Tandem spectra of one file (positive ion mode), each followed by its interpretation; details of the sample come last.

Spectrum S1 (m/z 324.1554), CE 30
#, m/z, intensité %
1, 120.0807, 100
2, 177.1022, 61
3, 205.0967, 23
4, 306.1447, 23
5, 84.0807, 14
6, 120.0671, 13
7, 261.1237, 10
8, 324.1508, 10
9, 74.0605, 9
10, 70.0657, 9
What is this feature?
Likely formula C15H21N3O5 ([M+H]+, ion C15H22N3O5+). Confidence 0.96. Retention 4.5 min.
Ranked candidates for C15H21N3O5 [M+H]+: Gly-Phe-Thr, CC(O)C(NC(=O)C(Cc1ccccc1)NC(=O)CN)C(=O)O 0.30 | something else 0.70
Assigned peaks: 70.0657 C4H8N+ | 74.0605 C3H8NO+ | 84.0807 C5H10N+ | 120.0807 C8H10N+ | 177.1022 C10H13N2O+ | 205.0967 C11H13N2O2+ | 261.1237 C14H17N2O3+ loss of CH5NO2 | 306.1447 C15H20N3O4+ loss of H2O

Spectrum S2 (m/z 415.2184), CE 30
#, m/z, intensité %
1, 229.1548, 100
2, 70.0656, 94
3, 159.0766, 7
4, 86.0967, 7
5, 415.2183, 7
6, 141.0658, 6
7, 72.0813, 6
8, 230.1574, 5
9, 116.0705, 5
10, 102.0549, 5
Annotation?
Likely formula C18H30N4O7 ([M+H]+, ion C18H31N4O7+). Confidence 0.99. Retention 5.2 min.
Assigned peaks: 70.0656 C4H8N+ | 72.0813 C4H10N+ | 86.0967 C5H12N+ | 102.0549 C4H8NO2+ | 116.0705 C5H10NO2+ | 141.0658 C6H9N2O2+ | 159.0766 C6H11N2O3+ | 229.1548 C11H21N2O3+ | 415.2183 C18H31N4O7+ precursor

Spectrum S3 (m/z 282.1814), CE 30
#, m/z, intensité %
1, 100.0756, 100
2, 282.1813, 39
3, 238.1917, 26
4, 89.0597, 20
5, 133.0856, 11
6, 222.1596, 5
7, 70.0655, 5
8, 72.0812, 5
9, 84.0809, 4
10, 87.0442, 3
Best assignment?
The ion is C14H24N3O3+. Confidence 0.98. Retention 5.4 min.
Assigned peaks: 70.0655 C4H8N+ | 72.0812 C4H10N+ | 100.0756 C5H10NO+ | 222.1596 C12H20N3O+ loss of C2H4O2 | 238.1917 C13H24N3O+ loss of CO2 | 282.1813 C14H24N3O3+ precursor

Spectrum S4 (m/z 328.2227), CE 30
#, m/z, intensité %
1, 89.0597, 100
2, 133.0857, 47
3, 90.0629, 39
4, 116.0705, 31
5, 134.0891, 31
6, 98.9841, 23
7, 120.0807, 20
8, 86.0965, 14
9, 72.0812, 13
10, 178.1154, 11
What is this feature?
Likely formula C16H29N3O4 ([M+H]+, ion C16H30N3O4+). Confidence 0.96. Retention 5.5 min.
Assigned peaks: 72.0812 C4H10N+ | 86.0965 C5H12N+ | 116.0705 C5H10NO2+ | 120.0807 C8H10N+

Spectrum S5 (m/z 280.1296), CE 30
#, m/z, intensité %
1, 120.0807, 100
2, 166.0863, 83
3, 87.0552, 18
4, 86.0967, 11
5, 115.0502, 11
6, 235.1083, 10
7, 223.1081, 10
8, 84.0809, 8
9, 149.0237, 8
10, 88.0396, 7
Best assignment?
Likely formula C13H17N3O4 ([M+H]+, ion C13H18N3O4+). Confidence 0.97. Retention 4.7 min.
Assigned peaks: 84.0809 C5H10N+ | 86.0967 C5H12N+ | 87.0552 C3H7N2O+ | 88.0396 C3H6NO2+ | 115.0502 C4H7N2O2+ | 120.0807 C8H10N+ | 149.0237 C8H5O3+ | 166.0863 C9H12NO2+ | 223.1081 C11H15N2O3+ loss of C2H3NO | 235.1083 C12H15N2O3+ loss of CH3NO

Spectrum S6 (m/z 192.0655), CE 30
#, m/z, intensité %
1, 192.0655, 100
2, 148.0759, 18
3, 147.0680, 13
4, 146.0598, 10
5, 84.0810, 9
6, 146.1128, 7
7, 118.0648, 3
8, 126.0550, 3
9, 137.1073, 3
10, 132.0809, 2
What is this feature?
Likely formula C10H9NO3 ([M+H]+, ion C10H10NO3+). Confidence 0.91. Retention 4.4 min.
Assigned peaks: 118.0648 C8H8N+ loss of C2H2O3 | 126.0550 C6H8NO2+ loss of C4H2O | 146.0598 C9H8NO+ loss of CH2O2 | 147.0680 C9H9NO+• | 148.0759 C9H10NO+ loss of CO2 | 192.0655 C10H10NO3+ precursor

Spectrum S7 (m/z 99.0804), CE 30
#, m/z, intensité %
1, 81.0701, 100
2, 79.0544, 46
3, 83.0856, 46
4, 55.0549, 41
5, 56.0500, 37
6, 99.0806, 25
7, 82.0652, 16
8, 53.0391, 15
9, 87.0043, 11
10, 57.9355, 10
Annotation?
Likely formula C6H10O ([M+H]+, ion C6H11O+). Confidence 0.97. Retention 5.2 min.
Ranked candidates for C6H10O [M+H]+: Cyclohexanone, O=C1CCCCC1 0.35 | 4-Hexenal, CC=CCCC=O 0.07 | something else 0.58
Assigned peaks: 53.0391 C4H5+ loss of C2H6O | 55.0549 C4H7+ loss of C2H4O | 81.0701 C6H9+ loss of H2O | 99.0806 C6H11O+ precursor

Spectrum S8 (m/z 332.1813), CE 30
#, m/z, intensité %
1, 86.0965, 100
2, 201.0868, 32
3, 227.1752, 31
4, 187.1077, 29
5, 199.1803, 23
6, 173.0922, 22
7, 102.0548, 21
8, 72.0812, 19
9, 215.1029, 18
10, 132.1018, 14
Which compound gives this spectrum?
Likely formula C14H25N3O6 ([M+H]+, ion C14H26N3O6+). Confidence 0.98. Retention 4.6 min.
Ranked candidates for C14H25N3O6 [M+H]+: Asp-Val-Val, CC(C)C(NC(=O)C(NC(=O)C(N)CC(=O)O)C(C)C)C(=O)O 0.15 | something else 0.85
Assigned peaks: 72.0812 C4H10N+ | 86.0965 C5H12N+ | 102.0548 C4H8NO2+ | 132.1018 C6H14NO2+ | 173.0922 C7H13N2O3+ | 187.1077 C8H15N2O3+ | 199.1803 C11H23N2O+ | 201.0868 C8H13N2O4+ | 215.1029 C9H15N2O4+ | 227.1752 C12H23N2O2+

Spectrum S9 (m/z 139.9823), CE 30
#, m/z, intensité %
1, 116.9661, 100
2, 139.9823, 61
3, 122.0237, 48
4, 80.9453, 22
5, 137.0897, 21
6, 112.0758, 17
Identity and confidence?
No confident match or formula. Retention 4.8 min.

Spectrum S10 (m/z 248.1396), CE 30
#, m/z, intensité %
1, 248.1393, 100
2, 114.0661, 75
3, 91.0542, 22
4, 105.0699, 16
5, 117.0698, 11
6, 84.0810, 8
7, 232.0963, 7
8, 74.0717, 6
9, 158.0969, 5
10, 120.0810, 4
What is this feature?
Likely formula C13H17N3O2 ([M+H]+, ion C13H18N3O2+). Confidence 0.84. Retention 4.7 min.
Assigned peaks: 84.0810 C5H10N+ | 91.0542 C7H7+ | 105.0699 C8H9+ | 114.0661 C4H8N3O+ | 117.0698 C9H9+ | 120.0810 C8H10N+ | 158.0969 C11H12N+ loss of C2H6N2O2 | 248.1393 C13H18N3O2+ precursor

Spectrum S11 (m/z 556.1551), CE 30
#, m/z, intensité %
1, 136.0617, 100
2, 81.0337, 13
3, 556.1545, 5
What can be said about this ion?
The ion is C20H27N7O10P+. Confidence 0.97. Retention 4.0 min.
Assigned peaks: 81.0337 C5H5O+ | 136.0617 C5H6N5+ | 556.1545 C20H27N7O10P+ precursor

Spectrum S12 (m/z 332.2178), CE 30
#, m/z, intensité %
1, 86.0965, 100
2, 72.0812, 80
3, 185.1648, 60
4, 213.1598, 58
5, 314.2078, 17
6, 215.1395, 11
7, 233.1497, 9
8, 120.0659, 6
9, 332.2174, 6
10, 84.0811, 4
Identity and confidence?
Likely formula C15H29N3O5 ([M+H]+, ion C15H30N3O5+). Confidence 0.98. Retention 4.3 min.
Ranked candidates for C15H29N3O5 [M+H]+: Leu-Val-Thr, CC(C)CC(N)C(=O)NC(C(=O)NC(C(=O)O)C(C)O)C(C)C 0.09 | Ile-Val-Thr, CCC(C)C(N)C(=O)NC(C(=O)NC(C(=O)O)C(C)O)C(C)C 0.03 | something else 0.88
Assigned peaks: 72.0812 C4H10N+ | 86.0965 C5H12N+ | 120.0659 C4H10NO3+ | 185.1648 C10H21N2O+ | 213.1598 C11H21N2O2+ | 215.1395 C10H19N2O3+ | 233.1497 C10H21N2O4+ loss of C5H9NO | 314.2078 C15H28N3O4+ loss of H2O | 332.2174 C15H30N3O5+ precursor

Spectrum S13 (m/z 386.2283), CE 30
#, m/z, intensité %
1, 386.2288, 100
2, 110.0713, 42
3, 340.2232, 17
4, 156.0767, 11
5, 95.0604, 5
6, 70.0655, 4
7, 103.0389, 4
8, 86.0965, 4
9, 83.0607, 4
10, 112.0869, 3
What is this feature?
Best ion formula, uncertain: C18H32N3O6+. Confidence 0.89. Retention 4.9 min.
Assigned peaks: 70.0655 C4H8N+ | 83.0607 C4H7N2+ | 86.0965 C5H12N+ | 95.0604 C5H7N2+ | 103.0389 C4H7O3+ | 110.0713 C5H8N3+ | 112.0869 C5H10N3+ | 156.0767 C6H10N3O2+ | 340.2232 C17H30N3O4+ loss of CH2O2 | 386.2288 C18H32N3O6+ precursor

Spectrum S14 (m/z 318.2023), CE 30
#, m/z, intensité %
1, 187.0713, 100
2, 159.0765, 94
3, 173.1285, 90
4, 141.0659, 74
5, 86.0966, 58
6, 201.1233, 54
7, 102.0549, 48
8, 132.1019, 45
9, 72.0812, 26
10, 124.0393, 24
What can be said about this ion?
Likely formula C14H27N3O5 ([M+H]+, ion C14H28N3O5+). Likely class: Polypeptides. Confidence 0.95. Retention 4.4 min.
Ranked candidates for C14H27N3O5 [M+H]+: Thr-Val-Val, CC(C)C(NC(=O)C(NC(=O)C(N)C(C)O)C(C)C)C(=O)O 0.15 | Ser-Leu-Val, CC(C)CC(NC(=O)C(N)CO)C(=O)NC(C(=O)O)C(C)C 0.03 | something else 0.82
Assigned peaks: 72.0812 C4H10N+ | 86.0966 C5H12N+ | 102.0549 C4H8NO2+ | 124.0393 C6H6NO2+ | 132.1019 C6H14NO2+ | 141.0659 C6H9N2O2+ | 159.0765 C6H11N2O3+ | 173.1285 C8H17N2O2+ | 187.0713 C7H11N2O4+ | 201.1233 C9H17N2O3+

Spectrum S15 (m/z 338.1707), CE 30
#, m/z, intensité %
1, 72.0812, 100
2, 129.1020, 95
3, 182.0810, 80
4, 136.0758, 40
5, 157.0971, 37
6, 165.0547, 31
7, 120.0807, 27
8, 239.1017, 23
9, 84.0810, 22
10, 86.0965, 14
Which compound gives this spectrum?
Likely formula C16H23N3O5 ([M+H]+, ion C16H24N3O5+). Confidence 0.98. Retention 4.6 min.
Ranked candidates for C16H23N3O5 [M+H]+: Val-Gly-Tyr, CC(C)C(N)C(=O)NCC(=O)NC(Cc1ccc(O)cc1)C(=O)O 0.47 | Gly-Val-Tyr, CC(C)C(NC(=O)CN)C(=O)NC(Cc1ccc(O)cc1)C(=O)O 0.07 | something else 0.46
Assigned peaks: 72.0812 C4H10N+ | 84.0810 C5H10N+ | 86.0965 C5H12N+ | 120.0807 C8H10N+ | 129.1020 C6H13N2O+ | 136.0758 C8H10NO+ | 157.0971 C7H13N2O2+ | 165.0547 C9H9O3+ | 182.0810 C9H12NO3+ | 239.1017 C11H15N2O4+ loss of C5H9NO

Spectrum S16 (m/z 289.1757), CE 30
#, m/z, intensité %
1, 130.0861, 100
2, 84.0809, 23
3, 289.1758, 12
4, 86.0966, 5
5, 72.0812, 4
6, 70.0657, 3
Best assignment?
Level 3: related to the [M+H]+ ion of ValylIsoleucine, CCC(C)C(NC(=O)C(N)C(C)C)C(=O)O, with +C2H2O2 (+58.0055 Da). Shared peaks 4, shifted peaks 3. Formula C13H24N2O5, [M+H]+. The scaffold is a hypothesis. Retention 5.3 min.
Assigned peaks: 70.0657 C4H8N+ | 72.0812 C4H10N+ | 84.0809 C5H10N+ | 86.0966 C5H12N+ | 130.0861 C6H12NO2+ | 289.1758 C13H25N2O5+ precursor

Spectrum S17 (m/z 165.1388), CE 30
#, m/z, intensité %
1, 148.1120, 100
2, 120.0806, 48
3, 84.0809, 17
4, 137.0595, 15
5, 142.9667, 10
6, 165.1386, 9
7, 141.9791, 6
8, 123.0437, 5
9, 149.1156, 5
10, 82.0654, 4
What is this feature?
The ion is C10H17N2+. Confidence 1.00. Retention 4.1 min.
Assigned peaks: 84.0809 C5H10N+ loss of C5H7N | 120.0806 C8H10N+ loss of C2H7N | 148.1120 C10H14N+ loss of NH3 | 165.1386 C10H17N2+ precursor

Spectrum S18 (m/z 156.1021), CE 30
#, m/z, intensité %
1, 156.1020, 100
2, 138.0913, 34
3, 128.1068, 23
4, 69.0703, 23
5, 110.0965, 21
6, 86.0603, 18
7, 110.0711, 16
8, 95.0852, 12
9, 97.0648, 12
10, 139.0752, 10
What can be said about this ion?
The ion is C8H14NO2+. Confidence 1.00. Retention 5.1 min.
Assigned peaks: 69.0703 C5H9+ loss of C3H5NO2 | 86.0603 C4H8NO+ loss of C4H6O | 95.0852 C7H11+ loss of CH3NO2 | 97.0648 C6H9O+ loss of C2H5NO | 110.0965 C7H12N+ loss of CH2O2 | 128.1068 C7H14NO+ loss of CO | 138.0913 C8H12NO+ loss of H2O | 139.0752 C8H11O2+ loss of NH3 | 156.1020 C8H14NO2+ precursor

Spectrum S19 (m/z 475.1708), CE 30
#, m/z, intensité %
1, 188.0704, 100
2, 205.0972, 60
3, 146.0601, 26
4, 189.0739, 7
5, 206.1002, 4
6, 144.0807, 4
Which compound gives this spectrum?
Not annotated. Retention 4.3 min.

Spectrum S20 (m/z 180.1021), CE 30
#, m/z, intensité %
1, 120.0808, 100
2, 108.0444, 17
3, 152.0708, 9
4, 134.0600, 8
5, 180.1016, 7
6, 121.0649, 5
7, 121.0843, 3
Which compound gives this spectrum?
Likely formula C10H13NO2 ([M+H]+, ion C10H14NO2+). Confidence 0.95. Retention 5.2 min.
Ranked candidates for C10H13NO2 [M+H]+: N-[4-(2-hydroxyethyl)phenyl]acetamide, CC(=O)Nc1ccc(CCO)cc1 0.06 | Methyl l-phenylalaninate, COC(=O)C(N)Cc1ccccc1 0.04 | something else 0.90
Assigned peaks: 108.0444 C6H6NO+ loss of C4H8O | 120.0808 C8H10N+ loss of C2H4O2 | 121.0649 C8H9O+ loss of C2H5NO | 134.0600 C8H8NO+ loss of C2H6O | 152.0708 C8H10NO2+ loss of C2H4 | 180.1016 C10H14NO2+ precursor

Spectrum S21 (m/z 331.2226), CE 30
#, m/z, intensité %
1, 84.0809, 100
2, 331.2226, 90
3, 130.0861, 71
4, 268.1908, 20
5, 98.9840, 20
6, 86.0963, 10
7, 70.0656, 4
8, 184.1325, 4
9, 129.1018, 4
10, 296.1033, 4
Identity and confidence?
Likely formula C16H30N2O5 ([M+H]+, ion C16H31N2O5+). Confidence 0.92. Retention 4.9 min.
Ranked candidates for C16H30N2O5 [M+H]+: NCCCCC(NC(=O)CCCCCCCCC(=O)O)C(=O)O (in silico) 0.07 | NC(CCCCNC(=O)CCCCCCCCC(=O)O)C(=O)O (in silico) 0.05 | something else 0.88
Assigned peaks: 70.0656 C4H8N+ | 84.0809 C5H10N+ | 86.0963 C5H12N+ | 130.0861 C6H12NO2+ | 184.1325 C10H18NO2+ | 268.1908 C15H26NO3+ loss of CH5NO2 | 331.2226 C16H31N2O5+ precursor

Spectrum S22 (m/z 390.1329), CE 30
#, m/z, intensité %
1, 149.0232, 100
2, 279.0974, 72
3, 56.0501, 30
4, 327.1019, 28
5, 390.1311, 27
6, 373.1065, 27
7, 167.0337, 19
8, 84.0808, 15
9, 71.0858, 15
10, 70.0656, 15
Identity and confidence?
Level 4: C15H24N3O7S+. Retention 5.4 min.
Assigned peaks: 56.0501 C3H6N+ | 70.0656 C4H8N+ | 71.0858 C5H11+ | 84.0808 C5H10N+ | 149.0232 C8H5O3+ | 167.0337 C8H7O4+ | 279.0974 C13H15N2O5+ | 327.1019 C14H19N2O5S+ loss of CH5NO2 | 373.1065 C15H21N2O7S+ loss of NH3 | 390.1311 C15H24N3O7S+ precursor

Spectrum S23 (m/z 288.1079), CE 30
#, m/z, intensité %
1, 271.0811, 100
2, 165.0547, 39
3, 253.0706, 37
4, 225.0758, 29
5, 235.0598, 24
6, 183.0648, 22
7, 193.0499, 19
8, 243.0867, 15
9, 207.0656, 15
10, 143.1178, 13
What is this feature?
The ion is C12H18NO7+. Confidence 0.99. Retention 4.4 min.
Assigned peaks: 165.0547 C9H9O3+ | 183.0648 C9H11O4+ | 193.0499 C10H9O4+ loss of C2H9NO3 | 207.0656 C11H11O4+ loss of CH7NO3 | 225.0758 C11H13O5+ loss of CH5NO2 | 235.0598 C12H11O5+ loss of 2 H2O + NH3 | 243.0867 C11H15O6+ loss of CH3NO | 253.0706 C12H13O6+ loss of H2O + NH3 | 271.0811 C12H15O7+ loss of NH3

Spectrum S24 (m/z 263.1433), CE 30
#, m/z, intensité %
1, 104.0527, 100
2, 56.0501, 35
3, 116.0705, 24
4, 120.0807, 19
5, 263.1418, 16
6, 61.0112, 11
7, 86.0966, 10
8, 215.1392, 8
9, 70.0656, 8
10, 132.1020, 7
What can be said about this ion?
Likely formula C11H22N2O3S ([M+H]+, ion C11H23N2O3S+). Confidence 0.97. Retention 5.2 min.
Ranked candidates for C11H22N2O3S [M+H]+: methionylisoleucine, CCC(C)C(NC(=O)C(N)CCSC)C(=O)O 0.30 | Met-Leu, CSCCC(N)C(=O)NC(CC(C)C)C(=O)O 0.17 | something else 0.53
Assigned peaks: 56.0501 C3H6N+ | 61.0112 C2H5S+ | 70.0656 C4H8N+ | 86.0966 C5H12N+ | 104.0527 C4H10NS+ | 116.0705 C5H10NO2+ | 120.0807 C8H10N+ | 132.1020 C6H14NO2+ | 215.1392 C10H19N2O3+ loss of CH4S | 263.1418 C11H23N2O3S+ precursor

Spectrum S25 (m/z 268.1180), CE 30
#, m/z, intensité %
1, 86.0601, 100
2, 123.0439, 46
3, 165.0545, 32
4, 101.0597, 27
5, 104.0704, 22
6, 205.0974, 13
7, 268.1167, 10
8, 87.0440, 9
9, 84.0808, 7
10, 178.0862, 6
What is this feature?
Likely formula C13H17NO5 ([M+H]+, ion C13H18NO5+). Likely class: Carboxylic acids and derivatives. Confidence 0.95. Retention 5.0 min.
Ranked candidates for C13H17NO5 [M+H]+: O=C(O)CCCNC(=O)CCc1ccc(O)c(O)c1 (in silico) 0.22 | something else 0.78
Assigned peaks: 84.0808 C5H10N+ | 86.0601 C4H8NO+ | 87.0440 C4H7O2+ | 101.0597 C5H9O2+ | 104.0704 C4H10NO2+ | 123.0439 C7H7O2+ | 165.0545 C9H9O3+ | 178.0862 C10H12NO2+ loss of C3H6O3 | 268.1167 C13H18NO5+ precursor

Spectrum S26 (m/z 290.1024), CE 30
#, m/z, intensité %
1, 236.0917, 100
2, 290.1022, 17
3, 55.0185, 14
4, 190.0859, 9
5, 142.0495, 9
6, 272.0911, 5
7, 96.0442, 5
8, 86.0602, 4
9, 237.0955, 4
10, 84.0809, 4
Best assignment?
Best ion formula, uncertain: C15H16NO5+. Confidence 0.51. Retention 4.9 min.
Assigned peaks: 55.0185 C3H3O+ | 86.0602 C4H8NO+ | 96.0442 C5H6NO+ | 142.0495 C6H8NO3+ | 190.0859 C11H12NO2+ | 236.0917 C12H14NO4+ loss of C3H2O | 272.0911 C15H14NO4+ loss of H2O | 290.1022 C15H16NO5+ precursor

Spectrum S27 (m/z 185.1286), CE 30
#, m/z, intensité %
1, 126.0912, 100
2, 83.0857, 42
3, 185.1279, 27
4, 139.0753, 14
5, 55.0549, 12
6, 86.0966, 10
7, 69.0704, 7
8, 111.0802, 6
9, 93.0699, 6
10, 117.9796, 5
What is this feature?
The ion is C9H17N2O2+. Confidence 0.94. Retention 5.4 min.
Assigned peaks: 55.0549 C4H7+ | 69.0704 C5H9+ | 83.0857 C6H11+ | 86.0966 C5H12N+ loss of C4H5NO2 | 93.0699 C7H9+ loss of C2H8N2O2 | 111.0802 C7H11O+ loss of C2H6N2O | 126.0912 C7H12NO+ loss of C2H5NO | 139.0753 C8H11O2+ loss of CH6N2 | 185.1279 C9H17N2O2+ precursor

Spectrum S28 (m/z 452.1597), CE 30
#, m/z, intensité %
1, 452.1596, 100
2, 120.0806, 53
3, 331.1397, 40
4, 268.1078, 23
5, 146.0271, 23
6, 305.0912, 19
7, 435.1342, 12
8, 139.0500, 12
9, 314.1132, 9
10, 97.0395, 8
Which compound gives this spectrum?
The ion is C19H26N5O6S+. Confidence 0.92. Retention 4.8 min.
Assigned peaks: 97.0395 C4H5N2O+ | 120.0806 C8H10N+ | 139.0500 C6H7N2O2+ | 146.0271 C5H8NO2S+ | 331.1397 C16H19N4O4+ | 435.1342 C19H23N4O6S+ loss of NH3 | 452.1596 C19H26N5O6S+ precursor

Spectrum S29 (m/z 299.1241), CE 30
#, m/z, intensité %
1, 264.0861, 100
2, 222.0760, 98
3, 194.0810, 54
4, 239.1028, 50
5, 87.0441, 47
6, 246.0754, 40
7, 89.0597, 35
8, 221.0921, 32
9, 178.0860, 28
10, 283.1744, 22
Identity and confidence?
Best ion formula, uncertain: C13H19N2O6+. Confidence 0.74. Retention 4.2 min.
Ranked candidates for C13H15NO6 [M+NH4]+: O=C(O)CCc1cc(O)c2n(c1=O)C(C(=O)O)CCC2 0.16 | something else 0.84
Assigned peaks: 87.0441 C4H7O2+ | 89.0597 C4H9O2+ | 178.0860 C10H12NO2+ | 194.0810 C10H12NO3+ | 221.0921 C11H13N2O3+ loss of C2H6O3 | 222.0760 C11H12NO4+ loss of C2H7NO2 | 239.1028 C11H15N2O4+ loss of C2H4O2 | 246.0754 C13H12NO4+ loss of 2 H2O + NH3 | 264.0861 C13H14NO5+ loss of H2O + NH3

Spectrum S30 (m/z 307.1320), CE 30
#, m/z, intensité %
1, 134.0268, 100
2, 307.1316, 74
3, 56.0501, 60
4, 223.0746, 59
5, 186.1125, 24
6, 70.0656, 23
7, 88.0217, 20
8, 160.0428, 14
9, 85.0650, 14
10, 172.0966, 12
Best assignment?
[M+H]+ of C12H22N2O5S; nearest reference CCCCC(=O)NC(CCSCC(N)C(=O)O)C(=O)O, or a close isomer. Retention 4.4 min.
Assigned peaks: 56.0501 C3H6N+ | 70.0656 C4H8N+ | 85.0650 C5H9O+ | 88.0217 C3H6NS+ | 134.0268 C4H8NO2S+ | 160.0428 C6H10NO2S+ | 172.0966 C8H14NO3+ | 186.1125 C9H16NO3+ | 223.0746 C7H15N2O4S+ loss of C5H8O | 307.1316 C12H23N2O5S+ precursor

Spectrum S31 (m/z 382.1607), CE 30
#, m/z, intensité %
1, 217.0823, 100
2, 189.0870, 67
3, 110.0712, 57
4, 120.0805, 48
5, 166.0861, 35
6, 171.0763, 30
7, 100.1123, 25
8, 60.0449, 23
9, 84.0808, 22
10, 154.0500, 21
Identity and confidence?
Likely formula C17H23N3O7 ([M+H]+, ion C17H24N3O7+). Confidence 0.95. Retention 5.0 min.
Ranked candidates for C17H23N3O7 [M+H]+: Asp-Thr-Phe, CC(O)C(NC(=O)C(N)CC(=O)O)C(=O)NC(Cc1ccccc1)C(=O)O 0.09 | Ser-Glu-Phe, NC(CO)C(=O)NC(CCC(=O)O)C(=O)NC(Cc1ccccc1)C(=O)O 0.07 | Glu-Ser-Phe, NC(CCC(=O)O)C(=O)NC(CO)C(=O)NC(Cc1ccccc1)C(=O)O 0.04 | something else 0.80
Assigned peaks: 60.0449 C2H6NO+ | 84.0808 C5H10N+ | 100.1123 C6H14N+ | 110.0712 C5H8N3+ | 120.0805 C8H10N+ | 154.0500 C7H8NO3+ | 166.0861 C9H12NO2+ | 171.0763 C7H11N2O3+ | 189.0870 C7H13N2O4+ | 217.0823 C8H13N2O5+

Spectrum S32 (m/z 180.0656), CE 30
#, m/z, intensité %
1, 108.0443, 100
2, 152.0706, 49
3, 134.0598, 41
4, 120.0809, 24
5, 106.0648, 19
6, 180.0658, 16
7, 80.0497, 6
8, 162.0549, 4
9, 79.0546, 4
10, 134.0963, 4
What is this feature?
The ion is C9H10NO3+. Confidence 1.00. Retention 5.1 min.
Ranked candidates: 2-[2-formyl-5-(hydroxymethyl)pyrrol-1-yl]propanoic acid, CC(C(=O)O)n1c(C=O)ccc1CO as [M+H-H2O]+ (in silico) 0.17 | CC1C(=O)OCc2ccc(C=O)n21 as [M+H]+ 0.04 | something else 0.79
Assigned peaks: 80.0497 C5H6N+ | 106.0648 C7H8N+ loss of C2H2O3 | 108.0443 C6H6NO+ loss of C3H4O2 | 134.0598 C8H8NO+ loss of CH2O2 | 152.0706 C8H10NO2+ loss of CO | 162.0549 C9H8NO2+ loss of H2O | 180.0658 C9H10NO3+ precursor

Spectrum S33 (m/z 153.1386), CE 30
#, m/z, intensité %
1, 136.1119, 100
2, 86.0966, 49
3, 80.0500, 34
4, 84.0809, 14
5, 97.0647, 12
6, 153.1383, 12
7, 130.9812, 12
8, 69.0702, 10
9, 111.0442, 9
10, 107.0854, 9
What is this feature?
The ion is C9H17N2+. Confidence 1.00. Retention 5.6 min.
Assigned peaks: 69.0702 C5H9+ loss of C4H8N2 | 80.0500 C5H6N+ loss of C4H11N | 84.0809 C5H10N+ loss of C4H7N | 86.0966 C5H12N+ loss of C4H5N | 107.0854 C8H11+ loss of CH6N2 | 136.1119 C9H14N+ loss of NH3 | 153.1383 C9H17N2+ precursor

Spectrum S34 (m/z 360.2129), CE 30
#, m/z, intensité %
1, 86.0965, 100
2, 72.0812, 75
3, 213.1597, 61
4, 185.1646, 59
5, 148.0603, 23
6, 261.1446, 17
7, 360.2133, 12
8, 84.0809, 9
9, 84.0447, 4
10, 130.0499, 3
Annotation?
Likely formula C16H29N3O6 ([M+H]+, ion C16H30N3O6+). Likely class: Polypeptides. Confidence 0.97. Retention 4.2 min.
Ranked candidates for C16H29N3O6 [M+H]+: Ile-Val-Glu, CCC(C)C(N)C(=O)NC(C(=O)NC(CCC(=O)O)C(=O)O)C(C)C 0.48 | Leu-Val-Glu, CC(C)CC(N)C(=O)NC(C(=O)NC(CCC(=O)O)C(=O)O)C(C)C 0.06 | Val-Ile-Glu, CCC(C)C(NC(=O)C(N)C(C)C)C(=O)NC(CCC(=O)O)C(=O)O 0.04 | something else 0.42
Assigned peaks: 72.0812 C4H10N+ | 84.0809 C5H10N+ | 86.0965 C5H12N+ | 148.0603 C5H10NO4+ | 185.1646 C10H21N2O+ | 213.1597 C11H21N2O2+ | 261.1446 C11H21N2O5+ loss of C5H9NO | 360.2133 C16H30N3O6+ precursor

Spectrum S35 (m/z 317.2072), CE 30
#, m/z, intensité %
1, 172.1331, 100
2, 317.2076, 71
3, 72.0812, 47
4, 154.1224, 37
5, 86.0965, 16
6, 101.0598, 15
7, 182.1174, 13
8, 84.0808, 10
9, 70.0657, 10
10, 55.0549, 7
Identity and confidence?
Likely formula C15H28N2O5 ([M+H]+, ion C15H29N2O5+). Confidence 0.94. Retention 4.9 min.
Ranked candidates for C15H28N2O5 [M+H]+: CCC(O)CC(=O)NC(C(=O)NC(C(=O)O)C(C)C)C(C)C (in silico) 0.12 | something else 0.88
Assigned peaks: 55.0549 C4H7+ | 70.0657 C4H8N+ | 72.0812 C4H10N+ | 84.0808 C5H10N+ | 86.0965 C5H12N+ | 101.0598 C5H9O2+ | 154.1224 C9H16NO+ | 172.1331 C9H18NO2+ | 182.1174 C10H16NO2+ | 317.2076 C15H29N2O5+ precursor

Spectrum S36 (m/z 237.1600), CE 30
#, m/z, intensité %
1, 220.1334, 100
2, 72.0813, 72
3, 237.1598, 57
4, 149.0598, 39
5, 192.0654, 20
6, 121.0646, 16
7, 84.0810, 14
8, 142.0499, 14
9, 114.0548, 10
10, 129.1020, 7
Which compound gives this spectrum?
Likely formula C13H20N2O2 ([M+H]+, ion C13H21N2O2+). Confidence 0.81. Retention 4.3 min.
Ranked candidates for C13H20N2O2 [M+H]+: N-(4-aminobutyl)-3-(2-hydroxyphenyl)propanamide, NCCCCNC(=O)CCc1ccccc1O 0.16 | N-(4-aminobutyl)-3-(4-hydroxyphenyl)propanimidic acid, NCCCCNC(=O)CCc1ccc(O)cc1 0.12 | something else 0.72
Assigned peaks: 72.0813 C4H10N+ | 84.0810 C5H10N+ | 114.0548 C5H8NO2+ | 121.0646 C8H9O+ | 129.1020 C6H13N2O+ | 149.0598 C9H9O2+ loss of C4H12N2 | 220.1334 C13H18NO2+ loss of NH3 | 237.1598 C13H21N2O2+ precursor

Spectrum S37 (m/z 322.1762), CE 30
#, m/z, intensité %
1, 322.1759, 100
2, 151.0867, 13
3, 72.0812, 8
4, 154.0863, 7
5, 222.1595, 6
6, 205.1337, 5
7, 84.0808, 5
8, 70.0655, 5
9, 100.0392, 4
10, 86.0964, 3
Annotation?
Best ion formula, uncertain: C16H24N3O4+. Confidence 0.79. Retention 5.6 min.
Assigned peaks: 70.0655 C4H8N+ | 72.0812 C4H10N+ | 84.0808 C5H10N+ | 86.0964 C5H12N+ | 100.0392 C4H6NO2+ | 151.0867 C8H11N2O+ | 154.0863 C8H12NO2+ | 205.1337 C12H17N2O+ | 222.1595 C12H20N3O+ | 322.1759 C16H24N3O4+ precursor

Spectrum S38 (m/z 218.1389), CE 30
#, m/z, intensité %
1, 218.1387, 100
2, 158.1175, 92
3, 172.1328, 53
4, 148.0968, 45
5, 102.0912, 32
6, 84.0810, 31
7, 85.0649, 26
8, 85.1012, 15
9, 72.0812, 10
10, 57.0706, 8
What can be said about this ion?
The ion is C10H20NO4+. Confidence 1.00. Retention 4.9 min.
Assigned peaks: 57.0706 C4H9+ | 72.0812 C4H10N+ | 84.0810 C5H10N+ | 85.0649 C5H9O+ | 85.1012 C6H13+ | 102.0912 C5H12NO+ | 148.0968 C6H14NO3+ loss of C4H6O | 158.1175 C8H16NO2+ loss of C2H4O2 | 172.1328 C9H18NO2+ loss of CH2O2 | 218.1387 C10H20NO4+ precursor

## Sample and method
MS platform: Thermo Scientific Q Exactive Plus
